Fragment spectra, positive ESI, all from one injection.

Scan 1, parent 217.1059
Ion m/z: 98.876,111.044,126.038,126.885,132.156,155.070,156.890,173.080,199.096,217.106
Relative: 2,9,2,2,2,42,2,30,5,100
C10H17O5+ fits the precursor and fragments; [M+H]+ of C10H16O5. Structure not assigned. It comes off at 0.4 min.
Peak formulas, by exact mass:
  217.106 C10H17O5+ precursor
  199.096 C10H15O4+ (loss of H2O)
  173.080 C8H13O4+ (loss of C2H4O)
  155.070 C8H11O3+ (loss of C2H6O2)
  111.044 C6H7O2+

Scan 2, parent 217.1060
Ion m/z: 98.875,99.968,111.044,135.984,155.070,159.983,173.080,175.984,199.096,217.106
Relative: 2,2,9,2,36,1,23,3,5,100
Ion C10H17O5+; neutral C10H16O5, RDBE 3; structure open. It comes off at 1.4 min.
Peak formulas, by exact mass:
  217.106 C10H17O5+ precursor
  199.096 C10H15O4+ (loss of H2O)
  173.080 C8H13O4+ (loss of C2H4O)
  155.070 C8H11O3+ (loss of C2H6O2)
  111.044 C6H7O2+

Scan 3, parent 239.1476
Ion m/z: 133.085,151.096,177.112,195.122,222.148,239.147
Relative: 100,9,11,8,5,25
[M+H]+ of C10H22O6: pentaethylene glycol, OCCOCCOCCOCCOCCO, or an isomer much like it. Class: Organooxygen compounds. Estimated probability 0.93. It comes off at 3.9 min.
Structure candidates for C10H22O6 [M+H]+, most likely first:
  pentaethylene glycol, OCCOCCOCCOCCOCCO (0.46)
  none of these (0.54)
Peak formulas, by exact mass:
  239.147 C10H23O6+ precursor
  195.122 C8H19O5+ (loss of C2H4O)
  177.112 C8H17O4+ (loss of C2H6O2)
  151.096 C6H15O4+ (loss of C4H8O2)
  133.085 C6H13O3+

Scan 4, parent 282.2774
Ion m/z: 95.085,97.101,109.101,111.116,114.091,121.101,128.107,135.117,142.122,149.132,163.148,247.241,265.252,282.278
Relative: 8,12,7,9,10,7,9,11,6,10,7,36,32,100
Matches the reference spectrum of FA 18:1 amide: C18H35NO, ion [M+H]+. Double-bond position and branching are not determined. It comes off at 4.4 min.
Peak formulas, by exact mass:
  282.278 C18H36NO+ precursor
  265.252 C18H33O+ (loss of NH3)
  247.241 C18H31+ (loss of H2O + NH3)
  149.132 C11H17+
  142.122 C8H16NO+
  135.117 C10H15+
  128.107 C7H14NO+
  121.101 C9H13+
  114.091 C6H12NO+
  111.116 C8H15+
  109.101 C8H13+
  97.101 C7H13+
  95.085 C7H11+

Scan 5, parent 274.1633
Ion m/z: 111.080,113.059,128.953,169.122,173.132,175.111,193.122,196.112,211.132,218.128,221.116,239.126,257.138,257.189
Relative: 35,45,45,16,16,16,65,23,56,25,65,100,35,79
Composition C13H24NO5+; not identified further. Estimated probability 0.94. It comes off at 4.7 min.
Peak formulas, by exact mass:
  257.138 C13H21O5+ (loss of NH3)
  239.126 C13H19O4+ (loss of H2O + NH3)
  221.116 C13H17O3+ (loss of 2 H2O + NH3)
  211.132 C12H19O3+ (loss of CH5NO2)
  193.122 C12H17O2+ (loss of CH7NO3)
  175.111 C12H15O+ (loss of CH9NO4)
  169.122 C10H17O2+
  113.059 C6H9O2+
  111.080 C7H11O+

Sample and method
Organism: Homo sapiens
Acquired on: LTQ Orbitrap Velos
Preparation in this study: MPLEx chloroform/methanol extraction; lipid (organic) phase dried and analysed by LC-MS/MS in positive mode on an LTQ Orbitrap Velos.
Material: Calu-3 2B4 cells
Method: lipidomics, positive mode
Treatment: MERS-CoV expressing RFP infection
Time: 7 hours
Data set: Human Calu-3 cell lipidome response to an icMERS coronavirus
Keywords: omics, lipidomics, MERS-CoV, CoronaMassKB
